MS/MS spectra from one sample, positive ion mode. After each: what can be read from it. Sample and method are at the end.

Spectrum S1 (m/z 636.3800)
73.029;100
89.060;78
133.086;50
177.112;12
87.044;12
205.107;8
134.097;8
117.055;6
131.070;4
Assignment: C27H58NO15+; most likely C27H54O15 as [M+NH4]+. No structure assigned. Class: Carboxylic acids and derivatives. Retention time: 141 s.
Peak formulas, by exact mass: 73.029 C3H5O2+ | 87.044 C4H7O2+ | 89.060 C4H9O2+ | 117.055 C5H9O3+ | 131.070 C6H11O3+ | 133.086 C6H13O3+ | 177.112 C8H17O4+ | 205.107 C9H17O5+
Candidates for C27H54O15 [M+NH4]+, with the chance of each: O=C(O)CCOCCOCCOCCOCCOCCOCCOCCOCCOCCOCCOCCOCCO: 0.16 | O=COCCOCCOCCOCCOCCOCCOCCOCCOCCOCCOCCOCCOCCO (in silico): 0.11 | COC(=O)COCCOCCOCCOCCOCCOCCOCCOCCOCCOCCOCCOCCO: 0.07 | other: 0.66

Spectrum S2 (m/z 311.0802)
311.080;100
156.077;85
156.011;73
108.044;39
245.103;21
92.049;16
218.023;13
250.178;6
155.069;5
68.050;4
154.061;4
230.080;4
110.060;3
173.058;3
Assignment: Level 2: Sulfadimethoxine | C12H14N4O4S | [M+H]+ | COc1cc(NS(=O)(=O)c2ccc(N)cc2)nc(OC)n1 The isomer Sulfadoxine (COc1ncnc(NS(=O)(=O)c2ccc(N)cc2)c1OC) fits about as well. Belongs to Benzene and substituted derivatives. Retention time: 154 s.
Peak formulas, by exact mass: 92.049 C6H6N+ | 108.044 C6H6NO+ | 110.060 C6H8NO+ | 154.061 C6H8N3O2+ | 156.011 C6H6NO2S+ | 156.077 C6H10N3O2+ | 218.023 C6H8N3O4S+ (loss of C6H7N) | 245.103 C12H13N4O2+ (loss of H2O2S) | 311.080 C12H15N4O4S+ (precursor)

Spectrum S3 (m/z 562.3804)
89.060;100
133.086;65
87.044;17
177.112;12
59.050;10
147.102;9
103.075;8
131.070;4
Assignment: C25H56NO12+; most likely C25H52O12 as [M+NH4]+. No structure assigned. Class: Organooxygen compounds. Retention time: 146 s.
Peak formulas, by exact mass: 59.050 C3H7O+ | 87.044 C4H7O2+ | 89.060 C4H9O2+ | 103.075 C5H11O2+ | 131.070 C6H11O3+ | 133.086 C6H13O3+ | 147.102 C7H15O3+ | 177.112 C8H17O4+
Candidates for C25H52O12 [M+NH4]+, with the chance of each: CC(C)OCCOCCOCCOCCOCCOCCOCCOCCOCCOCCOCCO: 0.06 | CCOCCOCCOCCOCCOCCOCCOCCOCCOCCOCCOCCOC: 0.05 | CC(COCCOCCOCCOCCOCCO)OCC(C)OCC(C)OCCOCCOCCO (in silico): 0.04 | other: 0.85

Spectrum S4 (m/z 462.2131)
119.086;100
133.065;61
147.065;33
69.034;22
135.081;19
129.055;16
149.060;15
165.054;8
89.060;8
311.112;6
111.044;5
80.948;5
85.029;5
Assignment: C24H32NO8+; most likely C24H28O8 as [M+NH4]+. No structure assigned. Retention time: 193 s.
Peak formulas, by exact mass: 69.034 C4H5O+ | 85.029 C4H5O2+ | 89.060 C4H9O2+ | 111.044 C6H7O2+ | 119.086 C9H11+ | 129.055 C6H9O3+ | 133.065 C9H9O+ | 135.081 C9H11O+ | 147.065 C6H11O4+ | 149.060 C9H9O2+ | 165.054 C9H9O3+ | 311.112 C15H19O7+

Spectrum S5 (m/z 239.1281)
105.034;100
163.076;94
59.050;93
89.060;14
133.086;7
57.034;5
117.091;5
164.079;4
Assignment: C13H19O4+; most likely C13H18O4 as [M+H]+. No structure assigned. Retention time: 185 s.
Peak formulas, by exact mass: 57.034 C3H5O+ | 59.050 C3H7O+ | 89.060 C4H9O2+ | 105.034 C7H5O+ | 117.091 C6H13O2+ | 133.086 C6H13O3+ | 163.076 C10H11O2+ (loss of C3H8O2)
Candidates for C13H18O4 [M+H]+, with the chance of each: 2-[2-(2-methoxyethoxy)ethoxy]-1-phenylethanone, COCCOCCOCC(=O)c1ccccc1: 0.14 | 1-(2-hydroxypropoxy)propan-2-yl benzoate, CC(O)COCC(C)OC(=O)c1ccccc1: 0.09 | other: 0.77

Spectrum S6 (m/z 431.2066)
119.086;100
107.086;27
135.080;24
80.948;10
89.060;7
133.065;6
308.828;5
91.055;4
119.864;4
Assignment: The ion is C24H31O7+. Retention time: 188 s.
Peak formulas, by exact mass: 91.055 C7H7+ | 107.086 C8H11+ | 119.086 C9H11+ | 133.065 C9H9O+ | 135.080 C9H11O+

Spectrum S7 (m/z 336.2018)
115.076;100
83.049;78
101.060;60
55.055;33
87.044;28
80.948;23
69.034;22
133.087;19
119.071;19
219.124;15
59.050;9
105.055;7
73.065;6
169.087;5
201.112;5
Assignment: C15H30NO7+; most likely C15H26O7 as [M+NH4]+. No structure assigned. Retention time: 194 s.
Peak formulas, by exact mass: 55.055 C4H7+ | 59.050 C3H7O+ | 69.034 C4H5O+ | 73.065 C4H9O+ | 83.049 C5H7O+ | 87.044 C4H7O2+ | 101.060 C5H9O2+ | 105.055 C4H9O3+ | 115.076 C6H11O2+ | 119.071 C5H11O3+ | 133.087 C6H13O3+ | 169.087 C9H13O3+ | 201.112 C10H17O4+

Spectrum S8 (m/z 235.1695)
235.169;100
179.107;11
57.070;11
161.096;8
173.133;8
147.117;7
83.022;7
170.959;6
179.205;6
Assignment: C15H23O2+; most likely C15H22O2 as [M+H]+. No structure assigned. Retention time: 193 s.
Peak formulas, by exact mass: 57.070 C4H9+ | 147.117 C11H15+ (loss of C4H8O2) | 161.096 C11H13O+ (loss of C4H10O) | 173.133 C13H17+ (loss of C2H6O2) | 179.107 C11H15O2+ (loss of C4H8) | 235.169 C15H23O2+ (precursor)
Candidates for C15H22O2 [M+H]+, with the chance of each: 3,5-Ditert-butyl-4-hydroxybenzaldehyde, CC(C)(C)c1cc(C=O)cc(C(C)(C)C)c1O: 0.22 | 3,5-Di-tert-butylsalicylaldehyde, CC(C)(C)c1cc(C=O)c(O)c(C(C)(C)C)c1: 0.07 | 5-(4-tert-butylphenyl)pentanoic acid, CC(C)(C)c1ccc(CCCCC(=O)O)cc1: 0.03 | other: 0.68

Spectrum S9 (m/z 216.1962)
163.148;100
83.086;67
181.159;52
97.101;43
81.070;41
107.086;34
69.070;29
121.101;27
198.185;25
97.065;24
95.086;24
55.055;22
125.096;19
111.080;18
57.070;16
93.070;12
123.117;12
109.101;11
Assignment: The ion is C12H26NO2+. Retention time: 169 s.
Peak formulas, by exact mass: 55.055 C4H7+ | 57.070 C4H9+ | 69.070 C5H9+ | 81.070 C6H9+ | 83.086 C6H11+ | 93.070 C7H9+ | 95.086 C7H11+ | 97.065 C6H9O+ | 97.101 C7H13+ | 107.086 C8H11+ | 109.101 C8H13+ | 111.080 C7H11O+ | 121.101 C9H13+ (loss of C3H13NO2) | 123.117 C9H15+ (loss of C3H11NO2) | 163.148 C12H19+ (loss of 2 H2O + NH3) | 181.159 C12H21O+ (loss of H2O + NH3) | 198.185 C12H24NO+ (loss of H2O)

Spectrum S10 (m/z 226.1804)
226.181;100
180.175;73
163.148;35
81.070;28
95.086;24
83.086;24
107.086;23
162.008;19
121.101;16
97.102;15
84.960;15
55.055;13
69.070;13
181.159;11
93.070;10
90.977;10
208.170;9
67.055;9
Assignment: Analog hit: FA 13:1;O2 | [M+H-H2O]+ | delta -0.9840 | +HN -O. Ion formula C13H24NO2+. The formula is firmer than the structure. Retention time: 182 s.
Peak formulas, by exact mass: 55.055 C4H7+ | 67.055 C5H7+ | 69.070 C5H9+ | 81.070 C6H9+ | 83.086 C6H11+ | 93.070 C7H9+ | 95.086 C7H11+ | 97.102 C7H13+ | 107.086 C8H11+ | 121.101 C9H13+ | 163.148 C12H19+ (loss of CH5NO2) | 180.175 C12H22N+ (loss of CH2O2) | 181.159 C12H21O+ (loss of CH3NO) | 226.181 C13H24NO2+ (precursor)

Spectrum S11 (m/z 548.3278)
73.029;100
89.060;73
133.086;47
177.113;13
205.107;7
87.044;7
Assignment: C23H50NO13+; most likely C23H46O13 as [M+NH4]+. No structure assigned. Class: Carboxylic acids and derivatives. Retention time: 134 s.
Peak formulas, by exact mass: 73.029 C3H5O2+ | 87.044 C4H7O2+ | 89.060 C4H9O2+ | 133.086 C6H13O3+ | 177.113 C8H17O4+ | 205.107 C9H17O5+
Candidates for C23H46O13 [M+NH4]+, with the chance of each: O=COCCOCCOCCOCCOCCOCCOCCOCCOCCOCCOCCO (in silico): 0.20 | other: 0.80

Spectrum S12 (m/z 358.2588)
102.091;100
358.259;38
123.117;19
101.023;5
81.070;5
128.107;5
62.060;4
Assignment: Best ion formula, uncertain: C19H36NO5+. Retention time: 153 s.
Peak formulas, by exact mass: 62.060 C2H8NO+ | 81.070 C6H9+ | 101.023 C4H5O3+ | 102.091 C5H12NO+ | 123.117 C9H15+ | 128.107 C7H14NO+ | 358.259 C19H36NO5+ (precursor)
Candidates for C19H35NO5 [M+H]+, with the chance of each: CCCCOC(=O)CCC(=O)OC1CC(C)(C)N(CCO)C(C)(C)C1 (in silico): 0.12 | other: 0.88

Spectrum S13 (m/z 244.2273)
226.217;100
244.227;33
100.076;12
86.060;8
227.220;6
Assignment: C14H30NO2+; most likely C14H29NO2 as [M+H]+. No structure assigned. Retention time: 186 s.
Peak formulas, by exact mass: 86.060 C4H8NO+ | 100.076 C5H10NO+ | 226.217 C14H28NO+ (loss of H2O) | 244.227 C14H30NO2+ (precursor)

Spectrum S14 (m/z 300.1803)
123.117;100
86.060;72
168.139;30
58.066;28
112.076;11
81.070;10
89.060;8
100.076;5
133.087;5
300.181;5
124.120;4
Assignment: The ion is C15H26NO5+. Retention time: 179 s.
Peak formulas, by exact mass: 58.066 C3H8N+ | 81.070 C6H9+ | 86.060 C4H8NO+ | 89.060 C4H9O2+ | 100.076 C5H10NO+ | 112.076 C6H10NO+ | 123.117 C9H15+ | 133.087 C6H13O3+ | 168.139 C10H18NO+ | 300.181 C15H26NO5+ (precursor)

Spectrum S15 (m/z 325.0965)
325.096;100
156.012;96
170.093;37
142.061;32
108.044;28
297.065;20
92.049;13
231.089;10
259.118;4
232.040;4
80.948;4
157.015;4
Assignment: C13H17N4O4S+; most likely C13H16N4O4S as [M+H]+. No structure assigned. Class: Benzene and substituted derivatives. Retention time: 175 s.
Peak formulas, by exact mass: 92.049 C6H6N+ | 108.044 C6H6NO+ | 142.061 C5H8N3O2+ | 156.012 C6H6NO2S+ | 170.093 C7H12N3O2+ | 232.040 C7H10N3O4S+ (loss of C6H7N) | 259.118 C13H15N4O2+ (loss of H2O2S) | 297.065 C11H13N4O4S+ (loss of C2H4) | 325.096 C13H17N4O4S+ (precursor)
Candidates for C13H16N4O4S [M+H]+, with the chance of each: CCOc1nc(NS(=O)(=O)c2ccc(N)cc2)cc(OC)n1 (in silico): 0.09 | CCOc1cc(NS(=O)(=O)c2ccc(N)cc2)nc(OC)n1 (in silico): 0.05 | CCOc1cc(OC)nc(NS(=O)(=O)c2ccc(N)cc2)n1 (in silico): 0.03 | other: 0.83

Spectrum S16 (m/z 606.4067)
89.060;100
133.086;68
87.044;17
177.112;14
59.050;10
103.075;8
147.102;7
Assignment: C27H60NO13+; most likely C27H56O13 as [M+NH4]+. No structure assigned. Retention time: 148 s.
Peak formulas, by exact mass: 59.050 C3H7O+ | 87.044 C4H7O2+ | 89.060 C4H9O2+ | 103.075 C5H11O2+ | 133.086 C6H13O3+ | 147.102 C7H15O3+ | 177.112 C8H17O4+

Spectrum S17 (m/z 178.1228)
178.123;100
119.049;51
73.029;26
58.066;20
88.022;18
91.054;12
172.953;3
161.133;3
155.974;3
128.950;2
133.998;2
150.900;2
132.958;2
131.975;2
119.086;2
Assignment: The ion is C11H16NO+. Retention time: 179 s.
Peak formulas, by exact mass: 58.066 C3H8N+ | 91.054 C7H7+ (loss of C4H9NO) | 119.049 C8H7O+ (loss of C3H9N) | 119.086 C9H11+ (loss of C2H5NO) | 178.123 C11H16NO+ (precursor)
Candidates for C11H16NO [M]+, with the chance of each: trimethyl(phenacyl)azanium, C[N+](C)(C)CC(=O)c1ccccc1: 0.40 | (2-formylphenyl)methyl-trimethylazanium, C[N+](C)(C)Cc1ccccc1C=O: 0.14 | (3-formylphenyl)methyl-trimethylazanium, C[N+](C)(C)Cc1cccc(C=O)c1: 0.10 | (4-formylphenyl)methyl-trimethylazanium, C[N+](C)(C)Cc1ccc(C=O)cc1: 0.03 | other: 0.33

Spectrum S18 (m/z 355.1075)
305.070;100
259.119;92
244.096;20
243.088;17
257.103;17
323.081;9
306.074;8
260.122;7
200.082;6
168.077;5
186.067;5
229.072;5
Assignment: C14H19N4O5S+; most likely C14H18N4O5S as [M+H]+. No structure assigned. Retention time: 176 s.
Peak formulas, by exact mass: 168.077 C7H10N3O2+ | 186.067 C10H8N3O+ | 200.082 C11H10N3O+ | 229.072 C11H9N4O2+ | 243.088 C12H11N4O2+ | 244.096 C12H12N4O2+• | 257.103 C13H13N4O2+ (loss of CH6O3S) | 259.119 C13H15N4O2+ (loss of CH4O3S) | 305.070 C13H13N4O3S+ (loss of CH6O2) | 323.081 C13H15N4O4S+ (loss of CH4O)

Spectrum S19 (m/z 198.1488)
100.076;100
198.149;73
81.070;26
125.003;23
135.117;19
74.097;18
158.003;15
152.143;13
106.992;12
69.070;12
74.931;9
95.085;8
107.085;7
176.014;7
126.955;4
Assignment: The ion is C11H20NO2+. Retention time: 151 s.
Peak formulas, by exact mass: 69.070 C5H9+ | 74.097 C4H12N+ | 81.070 C6H9+ | 95.085 C7H11+ | 100.076 C5H10NO+ (loss of C6H10O) | 107.085 C8H11+ (loss of C3H9NO2) | 135.117 C10H15+ (loss of CH5NO2) | 152.143 C10H18N+ (loss of CH2O2) | 198.149 C11H20NO2+ (precursor)

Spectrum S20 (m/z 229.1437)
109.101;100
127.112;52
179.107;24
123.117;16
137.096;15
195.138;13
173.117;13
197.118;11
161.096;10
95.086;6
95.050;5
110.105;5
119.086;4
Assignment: C12H21O4+; most likely C12H20O4 as [M+H]+. No structure assigned. Class: Keto acids and derivatives. Retention time: 168 s.
Peak formulas, by exact mass: 95.050 C6H7O+ | 95.086 C7H11+ | 109.101 C8H13+ | 119.086 C9H11+ | 123.117 C9H15+ | 127.112 C8H15O+ | 137.096 C9H13O+ (loss of C3H8O3) | 161.096 C11H13O+ (loss of CH8O3) | 173.117 C9H17O3+ (loss of C3H4O) | 179.107 C11H15O2+ (loss of CH6O2) | 197.118 C11H17O3+ (loss of CH4O)

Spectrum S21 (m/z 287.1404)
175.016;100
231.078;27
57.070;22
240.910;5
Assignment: C14H24O4P+; most likely C14H23O4P as [M+H]+. No structure assigned. Retention time: 188 s.
Peak formulas, by exact mass: 57.070 C4H9+ | 175.016 C6H8O4P+ | 231.078 C10H16O4P+ (loss of C4H8)
Candidates for C14H23O4P [M+H]+, with the chance of each: (2,4-ditert-butylphenyl) dihydrogen phosphate, CC(C)(C)c1ccc(OP(=O)(O)O)c(C(C)(C)C)c1: 0.30 | (3,5-ditert-butylphenyl) dihydrogen phosphate, CC(C)(C)c1cc(OP(=O)(O)O)cc(C(C)(C)C)c1: 0.20 | other: 0.50

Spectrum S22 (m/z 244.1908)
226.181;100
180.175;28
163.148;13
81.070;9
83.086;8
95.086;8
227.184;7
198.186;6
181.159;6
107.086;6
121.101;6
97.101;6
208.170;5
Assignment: C13H26NO3+; most likely C13H25NO3 as [M+H]+. No structure assigned. Class: Fatty Acyls. Retention time: 182 s.
Peak formulas, by exact mass: 81.070 C6H9+ | 83.086 C6H11+ | 95.086 C7H11+ | 97.101 C7H13+ | 107.086 C8H11+ | 121.101 C9H13+ | 163.148 C12H19+ (loss of CH7NO3) | 180.175 C12H22N+ (loss of CH2O2 + H2O) | 181.159 C12H21O+ (loss of CH5NO2) | 198.186 C12H24NO+ (loss of CH2O2) | 208.170 C13H22NO+ (loss of 2 H2O) | 226.181 C13H24NO2+ (loss of H2O)
Candidates for C13H25NO3 [M+H]+, with the chance of each: 13-amino-13-oxotridecanoic acid, NC(=O)CCCCCCCCCCCC(=O)O (in silico): 0.21 | other: 0.79

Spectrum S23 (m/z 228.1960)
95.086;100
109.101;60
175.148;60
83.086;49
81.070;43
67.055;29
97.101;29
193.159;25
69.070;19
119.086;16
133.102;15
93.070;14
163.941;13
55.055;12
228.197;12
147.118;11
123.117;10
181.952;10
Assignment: The ion is C13H26NO2+. Class: Fatty Acyls. Retention time: 192 s.
Peak formulas, by exact mass: 55.055 C4H7+ | 67.055 C5H7+ | 69.070 C5H9+ | 81.070 C6H9+ | 83.086 C6H11+ | 93.070 C7H9+ | 95.086 C7H11+ | 97.101 C7H13+ | 109.101 C8H13+ | 119.086 C9H11+ | 123.117 C9H15+ | 133.102 C10H13+ (loss of C3H13NO2) | 147.118 C11H15+ (loss of C2H11NO2) | 175.148 C13H19+ (loss of 2 H2O + NH3) | 193.159 C13H21O+ (loss of H2O + NH3) | 228.197 C13H26NO2+ (precursor)

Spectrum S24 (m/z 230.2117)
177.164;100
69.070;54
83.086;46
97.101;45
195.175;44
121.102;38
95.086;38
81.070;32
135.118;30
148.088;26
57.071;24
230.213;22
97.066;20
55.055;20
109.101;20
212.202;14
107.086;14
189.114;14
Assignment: The ion is C13H28NO2+. Retention time: 186 s.
Peak formulas, by exact mass: 55.055 C4H7+ | 57.071 C4H9+ | 69.070 C5H9+ | 81.070 C6H9+ | 83.086 C6H11+ | 95.086 C7H11+ | 97.066 C6H9O+ | 97.101 C7H13+ | 107.086 C8H11+ | 109.101 C8H13+ | 121.102 C9H13+ | 135.118 C10H15+ (loss of C3H13NO2) | 177.164 C13H21+ (loss of 2 H2O + NH3) | 195.175 C13H23O+ (loss of H2O + NH3) | 230.213 C13H28NO2+ (precursor)

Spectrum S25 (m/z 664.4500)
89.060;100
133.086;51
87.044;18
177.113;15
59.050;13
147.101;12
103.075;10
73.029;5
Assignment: C30H66NO14+; most likely C30H62O14 as [M+NH4]+. No structure assigned. Class: Organooxygen compounds. Retention time: 158 s.
Peak formulas, by exact mass: 59.050 C3H7O+ | 73.029 C3H5O2+ | 87.044 C4H7O2+ | 89.060 C4H9O2+ | 103.075 C5H11O2+ | 133.086 C6H13O3+ | 147.101 C7H15O3+ | 177.113 C8H17O4+

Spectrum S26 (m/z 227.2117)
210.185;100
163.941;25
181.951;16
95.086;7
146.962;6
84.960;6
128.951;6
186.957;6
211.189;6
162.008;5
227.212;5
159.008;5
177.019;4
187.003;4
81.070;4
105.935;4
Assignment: The ion is C13H27N2O+. Retention time: 155 s.
Peak formulas, by exact mass: 81.070 C6H9+ | 95.086 C7H11+ | 210.185 C13H24NO+ (loss of NH3) | 227.212 C13H27N2O+ (precursor)

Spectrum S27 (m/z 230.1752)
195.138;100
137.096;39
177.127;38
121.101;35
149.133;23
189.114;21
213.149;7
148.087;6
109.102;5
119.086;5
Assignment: C12H24NO3+; most likely C12H20O3 as [M+NH4]+. No structure assigned. Class: Lactones. Retention time: 170 s.
Peak formulas, by exact mass: 109.102 C8H13+ | 119.086 C9H11+ | 121.101 C9H13+ | 137.096 C9H13O+ (loss of C3H11NO2) | 149.133 C11H17+ (loss of CH7NO3) | 177.127 C12H17O+ (loss of 2 H2O + NH3) | 195.138 C12H19O2+ (loss of H2O + NH3) | 213.149 C12H21O3+ (loss of NH3)

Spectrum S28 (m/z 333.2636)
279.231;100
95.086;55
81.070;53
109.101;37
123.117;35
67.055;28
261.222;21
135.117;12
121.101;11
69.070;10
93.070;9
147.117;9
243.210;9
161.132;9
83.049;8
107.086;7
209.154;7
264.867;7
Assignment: C18H37O5+; most likely C18H36O5 as [M+H]+. No structure assigned. Class: Fatty Acyls. Retention time: 183 s.
Peak formulas, by exact mass: 67.055 C5H7+ | 69.070 C5H9+ | 81.070 C6H9+ | 83.049 C5H7O+ | 93.070 C7H9+ | 95.086 C7H11+ | 107.086 C8H11+ | 109.101 C8H13+ | 121.101 C9H13+ | 123.117 C9H15+ | 135.117 C10H15+ | 147.117 C11H15+ | 161.132 C12H17+ | 243.210 C18H27+ (loss of H10O5) | 261.222 C18H29O+ (loss of H8O4) | 279.231 C18H31O2+ (loss of 3 H2O)
Candidates for C18H36O5 [M+H]+, with the chance of each: CCCCCC(O)C(O)CC(O)CCCCCCCCC(=O)O (in silico): 0.05 | 9,10,13-trihydroxystearic acid, CCCCCC(O)CCC(O)C(O)CCCCCCCC(=O)O: 0.04 | 9,12,13-trihydroxyoctadecanoic acid, CCCCCC(O)C(O)CCC(O)CCCCCCCC(=O)O (in silico): 0.03 | other: 0.88

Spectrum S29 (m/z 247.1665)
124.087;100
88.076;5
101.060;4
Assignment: The ion is C12H19N6+. Retention time: 185 s.
Peak formulas, by exact mass: 124.087 C6H10N3+

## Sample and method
Source given for the study: environmental samples
MS platform: Q Exactive
Preparation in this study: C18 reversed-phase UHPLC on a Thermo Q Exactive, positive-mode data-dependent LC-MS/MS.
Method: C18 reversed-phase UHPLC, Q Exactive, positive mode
Project: EMP 500 Metabolomics
Tags: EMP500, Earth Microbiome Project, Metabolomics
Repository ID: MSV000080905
